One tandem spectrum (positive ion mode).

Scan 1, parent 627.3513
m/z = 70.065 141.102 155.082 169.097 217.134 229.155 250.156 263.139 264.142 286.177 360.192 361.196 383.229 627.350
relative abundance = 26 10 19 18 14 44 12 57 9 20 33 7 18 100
assignment = [C4H8N+] [C7H13N2O+] [C7H11N2O2+] [C8H13N2O2+] [C13H17N2O+] [C11H21N2O3+] - [C14H19N2O3+] - [C13H24N3O4+] [C19H26N3O4+] - [C18H31N4O5+] [precursor]
-> Ion C32H47N6O7+, likely [M+H]+ of C32H46N6O7; structure open. Class: Polypeptides. tR 4.3 min.
Candidates for C32H46N6O7 [M+H]+, with the chance of each: Isoleucine, L-prolyl-phenylalanyl-prolylglycyl-prolyl-, CCC(C)C(NC(=O)C1CCCN1C(=O)CNC(=O)C1CCCN1C(=O)C(Cc1ccccc1)NC(=O)C1CCCN1)C(=O)O 0.06; CC(N)C(=O)N1CCCC1C(=O)NC(C(=O)N1CCCC1C(=O)N1CCCC1C(=O)NC(Cc1ccccc1)C(=O)O)C(C)C (in silico) 0.06; other 0.88

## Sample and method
Species: Burkholderia
Acquired on: impact
Sample: medium: LB; strain: Burkholderia cenocepacia K56-2; time: 48 h; extract: solid-phase extraction
Study: Burkholderia trimethoprim LB
